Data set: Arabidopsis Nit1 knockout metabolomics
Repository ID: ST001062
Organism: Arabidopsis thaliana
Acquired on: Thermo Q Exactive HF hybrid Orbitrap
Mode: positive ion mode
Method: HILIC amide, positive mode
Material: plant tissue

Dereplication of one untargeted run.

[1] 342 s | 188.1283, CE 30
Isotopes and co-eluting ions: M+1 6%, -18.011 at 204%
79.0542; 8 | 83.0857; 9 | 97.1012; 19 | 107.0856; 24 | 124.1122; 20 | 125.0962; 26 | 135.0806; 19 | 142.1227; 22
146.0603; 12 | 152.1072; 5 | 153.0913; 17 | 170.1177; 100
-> Level 3: related to the [M+H]+ ion of Azelaic acid, O=C(O)CCCCCCCC(=O)O, with +HN -O (-0.9840 Da). 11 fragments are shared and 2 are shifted. Formula C9H17NO3, [M+H]+. Treat the relationship as a lead only.
Annotated peaks: 170.1177 C9H16NO2+ (loss of H2O); 153.0913 C9H13O2+ (loss of H2O + NH3); 152.1072 C9H14NO+ (loss of 2 H2O); 142.1227 C8H16NO+ (loss of CH2O2); 135.0806 C9H11O+ (loss of 2 H2O + NH3); 125.0962 C8H13O+ (loss of CH5NO2); 124.1122 C8H14N+ (loss of CH2O2 + H2O); 107.0856 C8H11+ (loss of CH7NO3); 97.1012 C7H13+ (loss of C2H5NO3); 83.0857 C6H11+; 79.0542 C6H7+

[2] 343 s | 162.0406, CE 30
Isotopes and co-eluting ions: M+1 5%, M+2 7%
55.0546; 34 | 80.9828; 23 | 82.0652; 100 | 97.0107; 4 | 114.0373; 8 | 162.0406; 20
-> Composition C6H12NS2+; not identified further. (p = 0.99).
Annotated peaks: 162.0406 precursor; 114.0373 C5H8NS+ (loss of CH4S); 82.0652 C5H8N+ (loss of CH4S2); 80.9828 CH5S2+ (loss of C5H7N); 55.0546 C4H7+

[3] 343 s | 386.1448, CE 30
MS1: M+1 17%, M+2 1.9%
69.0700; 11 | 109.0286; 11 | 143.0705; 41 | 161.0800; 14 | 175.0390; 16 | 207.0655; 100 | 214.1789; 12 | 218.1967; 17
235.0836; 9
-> Composition C17H24NO9+; not identified further. (p = 0.95).
Annotated peaks: 207.0655 C11H11O4+; 175.0390 C10H7O3+; 161.0800 C7H13O4+; 143.0705 C7H11O3+; 109.0286 C6H5O2+; 69.0700 C5H9+

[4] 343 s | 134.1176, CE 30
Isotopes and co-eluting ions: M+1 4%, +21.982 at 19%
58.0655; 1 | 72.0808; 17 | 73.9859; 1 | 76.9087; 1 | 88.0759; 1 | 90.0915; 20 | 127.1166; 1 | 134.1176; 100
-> Composition C6H16NO2+; not identified further. Likely class: Organonitrogen compounds. (p = 1.00).
Annotated peaks: 134.1176 precursor; 90.0915 C4H12NO+ (loss of C2H4O); 88.0759 C4H10NO+ (loss of C2H6O); 72.0808 C4H10N+ (loss of C2H6O2); 58.0655 C3H8N+ (loss of C3H8O2)

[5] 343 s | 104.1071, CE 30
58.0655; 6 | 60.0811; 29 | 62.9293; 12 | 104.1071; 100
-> Best structure, with high confidence: Choline, C[N+](C)(C)CCO (C5H14NO, [M]+). Likely class: Organonitrogen compounds. (p = 0.90).
Structure candidates for C5H14NO [M]+, most likely first: Choline, C[N+](C)(C)CCO 90%; something else 10%
Annotated peaks: 104.1071 precursor; 60.0811 C3H10N+ protonated trimethylamine; 58.0655 C3H8N+ dimethyliminium

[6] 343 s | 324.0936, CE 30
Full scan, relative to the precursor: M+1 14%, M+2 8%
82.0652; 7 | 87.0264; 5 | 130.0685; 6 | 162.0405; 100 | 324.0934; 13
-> Best ion formula, uncertain: C12H22NO5S2+. (p = 0.84).
Annotated peaks: 324.0934 precursor; 162.0405 C6H12NS2+; 130.0685 C6H12NS+; 87.0264 C4H7S+; 82.0652 C5H8N+

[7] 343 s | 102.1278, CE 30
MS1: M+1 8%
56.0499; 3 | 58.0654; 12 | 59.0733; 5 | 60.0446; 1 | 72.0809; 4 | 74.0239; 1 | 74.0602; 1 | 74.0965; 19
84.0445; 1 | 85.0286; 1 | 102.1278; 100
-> Likely formula C6H15N ([M+H]+, ion C6H16N+). (p = 0.90).
Structure candidates for C6H15N [M+H]+, most likely first: Triethylamine, CCN(CC)CC 44%; something else 56%
Annotated peaks: 102.1278 precursor; 74.0965 C4H12N+ (loss of C2H4); 72.0809 C4H10N+ (loss of C2H6); 58.0654 C3H8N+ (loss of C3H8)

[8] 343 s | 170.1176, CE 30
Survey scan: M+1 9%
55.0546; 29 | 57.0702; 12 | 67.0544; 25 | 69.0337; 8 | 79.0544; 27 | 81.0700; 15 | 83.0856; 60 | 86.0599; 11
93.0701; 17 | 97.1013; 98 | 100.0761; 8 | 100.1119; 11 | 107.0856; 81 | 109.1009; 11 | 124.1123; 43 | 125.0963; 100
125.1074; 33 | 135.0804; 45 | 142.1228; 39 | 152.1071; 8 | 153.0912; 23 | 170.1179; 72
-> Composition C9H16NO2+; not identified further. (p = 1.00).
Annotated peaks: 170.1179 precursor; 153.0912 C9H13O2+ (loss of NH3); 152.1071 C9H14NO+ (loss of H2O); 142.1228 C8H16NO+ (loss of CO); 135.0804 C9H11O+ (loss of H2O + NH3); 125.0963 C8H13O+ (loss of CH3NO); 124.1123 C8H14N+ (loss of CH2O2); 109.1009 C8H13+ (loss of CH3NO2); 107.0856 C8H11+ (loss of CH5NO2); 100.1119 C6H14N+ (loss of C3H2O2); 100.0761 C5H10NO+ (loss of C4H6O); 97.1013 C7H13+ (loss of C2H3NO2); 93.0701 C7H9+ (loss of C2H7NO2); 86.0599 C4H8NO+ (loss of C5H8O); 83.0856 C6H11+ (loss of C3H5NO2); 81.0700 C6H9+ (loss of C3H7NO2); 79.0544 C6H7+ (loss of C3H9NO2); 69.0337 C4H5O+; 67.0544 C5H7+; 57.0702 C4H9+; 55.0546 C4H7+

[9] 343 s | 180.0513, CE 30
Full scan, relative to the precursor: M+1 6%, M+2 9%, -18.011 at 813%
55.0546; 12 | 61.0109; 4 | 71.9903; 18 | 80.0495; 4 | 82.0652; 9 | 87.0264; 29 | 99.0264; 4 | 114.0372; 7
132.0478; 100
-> Composition C6H14NOS2+; not identified further. (p = 1.00).
Annotated peaks: 132.0478 C5H10NOS+ (loss of CH4S); 114.0372 C5H8NS+ (loss of CH6OS); 87.0264 C4H7S+ (loss of C2H7NOS); 82.0652 C5H8N+ (loss of CH6OS2); 80.0495 C5H6N+; 71.9903 C2H2NS+; 61.0109 C2H5S+; 55.0546 C4H7+

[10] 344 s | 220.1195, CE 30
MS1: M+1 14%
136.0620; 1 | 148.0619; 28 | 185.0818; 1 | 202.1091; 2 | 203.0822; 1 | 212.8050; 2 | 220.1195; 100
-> Composition C10H14N5O+; not identified further. Likely class: Imidazopyrimidines. (p = 1.00).
Annotated peaks: 220.1195 precursor; 202.1091 C10H12N5+ (loss of H2O); 148.0619 C6H6N5+ (loss of C4H8O)

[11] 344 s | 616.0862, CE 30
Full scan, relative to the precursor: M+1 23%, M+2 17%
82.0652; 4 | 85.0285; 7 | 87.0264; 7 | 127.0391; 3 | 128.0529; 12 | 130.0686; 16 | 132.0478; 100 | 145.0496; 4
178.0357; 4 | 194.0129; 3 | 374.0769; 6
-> Unknown.

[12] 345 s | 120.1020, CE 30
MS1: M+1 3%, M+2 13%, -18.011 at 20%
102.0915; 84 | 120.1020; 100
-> Composition C5H14NO2+; not identified further. (p = 1.00).
Structure candidates for C5H13NO2 [M+H]+, most likely first: 1-hydroxy-2-(trimethylazaniumyl)ethanolate, C[N+](C)(C)CC([O-])O 47%; something else 53%
Annotated peaks: 120.1020 precursor; 102.0915 C5H12NO+ (loss of H2O)

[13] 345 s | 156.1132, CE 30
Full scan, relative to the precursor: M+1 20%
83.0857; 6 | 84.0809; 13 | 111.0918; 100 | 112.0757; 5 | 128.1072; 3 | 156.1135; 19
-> Likely formula C7H13N3O ([M+H]+, ion C7H14N3O+). Likely class: Carboxylic acids and derivatives. (p = 0.72).
Annotated peaks: 156.1135 precursor; 112.0757 C6H10NO+ (loss of CH4N2); 111.0918 C6H11N2+ (loss of CH3NO); 84.0809 C5H10N+ (loss of C2H4N2O); 83.0857 C6H11+ (loss of CH3N3O)

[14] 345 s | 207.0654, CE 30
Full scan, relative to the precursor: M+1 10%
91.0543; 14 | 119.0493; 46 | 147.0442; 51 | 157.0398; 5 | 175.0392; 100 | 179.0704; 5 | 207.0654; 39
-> Composition C11H11O4+; not identified further. Likely class: Cinnamic acids and derivatives. (p = 1.00).
Annotated peaks: 207.0654 precursor; 179.0704 C10H11O3+ (loss of CO); 175.0392 C10H7O3+ (loss of CH4O); 147.0442 C9H7O2+ (loss of C2H4O2); 119.0493 C8H7O+ (loss of C3H4O3); 91.0543 C7H7+

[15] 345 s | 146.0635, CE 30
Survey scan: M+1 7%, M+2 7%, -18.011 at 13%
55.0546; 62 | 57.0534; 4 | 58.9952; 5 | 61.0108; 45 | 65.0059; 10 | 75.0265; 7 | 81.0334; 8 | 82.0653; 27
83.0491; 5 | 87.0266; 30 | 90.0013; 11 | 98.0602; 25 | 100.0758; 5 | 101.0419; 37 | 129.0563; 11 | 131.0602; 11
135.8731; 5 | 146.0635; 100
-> Composition C6H12NOS+; not identified further. (p = 0.98).
Annotated peaks: 146.0635 precursor; 101.0419 C5H9S+ (loss of CH3NO); 100.0758 C5H10NO+ (loss of CH2S); 98.0602 C5H8NO+ (loss of CH4S); 90.0013 C2H4NOS+ (loss of C4H8); 87.0266 C4H7S+ (loss of C2H5NO); 83.0491 C5H7O+ (loss of CH5NS); 82.0653 C5H8N+ (loss of CH4OS); 81.0334 C5H5O+ (loss of CH7NS); 75.0265 C3H7S+ (loss of C3H5NO); 65.0059 CH5OS+ (loss of C5H7N); 61.0108 C2H5S+ (loss of C4H7NO); 58.9952 C2H3S+ (loss of C4H9NO); 55.0546 C4H7+ (loss of C2H5NOS)

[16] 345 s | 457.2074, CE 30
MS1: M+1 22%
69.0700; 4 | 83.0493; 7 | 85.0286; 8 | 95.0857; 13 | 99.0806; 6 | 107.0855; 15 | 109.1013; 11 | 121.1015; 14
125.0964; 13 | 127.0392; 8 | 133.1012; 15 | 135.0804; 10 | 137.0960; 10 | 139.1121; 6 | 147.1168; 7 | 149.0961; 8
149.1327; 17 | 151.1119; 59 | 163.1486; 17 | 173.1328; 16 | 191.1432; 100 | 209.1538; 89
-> Composition C22H33O10+; not identified further. (p = 0.95).
Annotated peaks: 209.1538 C13H21O2+; 191.1432 C13H19O+; 173.1328 C13H17+; 163.1486 C12H19+; 151.1119 C10H15O+; 149.1327 C11H17+; 149.0961 C10H13O+; 147.1168 C11H15+; 139.1121 C9H15O+; 137.0960 C9H13O+; 135.0804 C9H11O+; 133.1012 C10H13+; 127.0392 C6H7O3+; 125.0964 C8H13O+; 121.1015 C9H13+; 109.1013 C8H13+; 107.0855 C8H11+; 99.0806 C6H11O+; 95.0857 C7H11+; 85.0286 C4H5O2+; 83.0493 C5H7O+

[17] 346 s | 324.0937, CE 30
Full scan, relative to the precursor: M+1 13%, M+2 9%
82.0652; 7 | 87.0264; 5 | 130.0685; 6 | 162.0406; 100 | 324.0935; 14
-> Best ion formula, uncertain: C12H22NO5S2+. (p = 0.84).
Annotated peaks: 324.0935 precursor; 162.0406 C6H12NS2+; 130.0685 C6H12NS+; 87.0264 C4H7S+; 82.0652 C5H8N+

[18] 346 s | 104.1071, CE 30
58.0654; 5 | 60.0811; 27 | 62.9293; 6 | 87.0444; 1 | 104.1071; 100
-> Best structure, with high confidence: Choline, C[N+](C)(C)CCO (C5H14NO, [M]+). Likely class: Organonitrogen compounds. (p = 0.91).
Structure candidates for C5H14NO [M]+, most likely first: Choline, C[N+](C)(C)CCO 91%; something else 9%
Annotated peaks: 104.1071 precursor; 60.0811 C3H10N+ protonated trimethylamine; 58.0654 C3H8N+ dimethyliminium

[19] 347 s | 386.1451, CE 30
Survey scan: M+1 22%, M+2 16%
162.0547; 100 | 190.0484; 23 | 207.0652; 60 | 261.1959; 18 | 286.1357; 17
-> Composition C17H24NO9+; not identified further. (p = 0.95).
Annotated peaks: 207.0652 C11H11O4+; 162.0547 C9H8NO2+

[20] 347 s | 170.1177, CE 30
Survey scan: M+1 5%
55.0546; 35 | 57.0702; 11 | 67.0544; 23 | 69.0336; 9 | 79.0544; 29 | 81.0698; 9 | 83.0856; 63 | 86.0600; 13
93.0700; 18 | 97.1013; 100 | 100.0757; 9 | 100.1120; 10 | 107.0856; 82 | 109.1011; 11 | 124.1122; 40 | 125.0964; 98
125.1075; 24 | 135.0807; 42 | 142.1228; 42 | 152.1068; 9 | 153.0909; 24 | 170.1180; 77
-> Composition C9H16NO2+; not identified further. (p = 1.00).
Structure candidates for C9H17NO3 [M+H-H2O]+, most likely first: 9-amino-9-oxononanoic acid, NC(=O)CCCCCCCC(=O)O 10%; something else 90%
Annotated peaks: 170.1180 precursor; 153.0909 C9H13O2+ (loss of NH3); 152.1068 C9H14NO+ (loss of H2O); 142.1228 C8H16NO+ (loss of CO); 135.0807 C9H11O+ (loss of H2O + NH3); 125.0964 C8H13O+ (loss of CH3NO); 124.1122 C8H14N+ (loss of CH2O2); 109.1011 C8H13+ (loss of CH3NO2); 107.0856 C8H11+ (loss of CH5NO2); 100.1120 C6H14N+ (loss of C3H2O2); 100.0757 C5H10NO+ (loss of C4H6O); 97.1013 C7H13+ (loss of C2H3NO2); 93.0700 C7H9+ (loss of C2H7NO2); 86.0600 C4H8NO+ (loss of C5H8O); 83.0856 C6H11+ (loss of C3H5NO2); 81.0698 C6H9+ (loss of C3H7NO2); 79.0544 C6H7+ (loss of C3H9NO2); 69.0336 C4H5O+; 67.0544 C5H7+; 57.0702 C4H9+; 55.0546 C4H7+

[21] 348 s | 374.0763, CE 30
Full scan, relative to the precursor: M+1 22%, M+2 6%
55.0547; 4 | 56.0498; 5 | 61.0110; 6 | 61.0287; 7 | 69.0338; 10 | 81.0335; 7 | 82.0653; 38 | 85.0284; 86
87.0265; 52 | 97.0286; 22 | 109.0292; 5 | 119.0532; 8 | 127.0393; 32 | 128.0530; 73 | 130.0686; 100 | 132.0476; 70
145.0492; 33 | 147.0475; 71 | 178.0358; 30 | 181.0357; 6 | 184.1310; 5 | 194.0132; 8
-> Likely formula C12H23NO6S3 ([M+H]+, ion C12H24NO6S3+). Likely class: Organooxygen compounds. (p = 0.91).
Structure candidates for C12H23NO6S3 [M+H]+, most likely first: CSCCCCC(=NSO)SC1OC(CO)C(O)C(O)C1O (in silico) 11%; something else 89%
Annotated peaks: 181.0357 C6H13O2S2+; 178.0358 C6H12NOS2+; 147.0475 C6H11O2S+; 145.0492 C6H9O4+; 132.0476 C5H10NOS+; 130.0686 C6H12NS+; 128.0530 C6H10NS+; 127.0393 C6H7O3+; 119.0532 C5H11OS+; 109.0292 C6H5O2+; 97.0286 C5H5O2+; 87.0265 C4H7S+; 85.0284 C4H5O2+; 82.0653 C5H8N+; 81.0335 C5H5O+; 69.0338 C4H5O+; 61.0287 C2H5O2+; 61.0110 C2H5S+; 56.0498 C3H6N+; 55.0547 C4H7+

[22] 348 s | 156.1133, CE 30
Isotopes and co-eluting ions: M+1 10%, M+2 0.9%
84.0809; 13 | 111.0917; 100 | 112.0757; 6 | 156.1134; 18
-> Composition C7H14N3O+; not identified further. Likely class: Carboxylic acids and derivatives. (p = 0.98).
Annotated peaks: 156.1134 precursor; 112.0757 C6H10NO+ (loss of CH4N2); 111.0917 C6H11N2+ (loss of CH3NO); 84.0809 C5H10N+ (loss of C2H4N2O)

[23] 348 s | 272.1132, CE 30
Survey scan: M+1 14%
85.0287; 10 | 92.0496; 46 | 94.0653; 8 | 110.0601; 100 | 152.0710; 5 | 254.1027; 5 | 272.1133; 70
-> Likely formula C12H17NO6 ([M+H]+, ion C12H18NO6+). (p = 0.98).
Annotated peaks: 272.1133 precursor; 254.1027 C12H16NO5+ (loss of H2O); 152.0710 C8H10NO2+; 110.0601 C6H8NO+; 94.0653 C6H8N+; 92.0496 C6H6N+; 85.0287 C4H5O2+

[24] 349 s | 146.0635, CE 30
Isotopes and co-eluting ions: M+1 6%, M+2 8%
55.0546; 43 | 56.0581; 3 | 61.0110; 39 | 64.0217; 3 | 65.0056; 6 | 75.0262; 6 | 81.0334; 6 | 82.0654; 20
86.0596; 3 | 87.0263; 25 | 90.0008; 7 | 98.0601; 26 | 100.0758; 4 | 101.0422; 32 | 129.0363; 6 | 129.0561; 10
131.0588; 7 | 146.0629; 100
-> Composition C6H12NOS+; not identified further. (p = 0.98).
Annotated peaks: 146.0629 precursor; 129.0363 C6H9OS+ (loss of NH3); 101.0422 C5H9S+ (loss of CH3NO); 100.0758 C5H10NO+ (loss of CH2S); 98.0601 C5H8NO+ (loss of CH4S); 90.0008 C2H4NOS+ (loss of C4H8); 87.0263 C4H7S+ (loss of C2H5NO); 86.0596 C4H8NO+ (loss of C2H4S); 82.0654 C5H8N+ (loss of CH4OS); 81.0334 C5H5O+ (loss of CH7NS); 75.0262 C3H7S+ (loss of C3H5NO); 65.0056 CH5OS+ (loss of C5H7N); 64.0217 CH6NS+ (loss of C5H6O); 61.0110 C2H5S+ (loss of C4H7NO); 55.0546 C4H7+ (loss of C2H5NOS)

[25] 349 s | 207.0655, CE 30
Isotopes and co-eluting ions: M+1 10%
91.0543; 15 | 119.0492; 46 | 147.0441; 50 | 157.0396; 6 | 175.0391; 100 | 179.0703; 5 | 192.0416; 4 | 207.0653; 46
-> Composition C11H11O4+; not identified further. Likely class: Cinnamic acids and derivatives. May be an in-source fragment. (p = 1.00).
Annotated peaks: 207.0653 precursor; 179.0703 C10H11O3+ (loss of CO); 175.0391 C10H7O3+ (loss of CH4O); 147.0441 C9H7O2+ (loss of C2H4O2); 119.0492 C8H7O+ (loss of C3H4O3); 91.0543 C7H7+
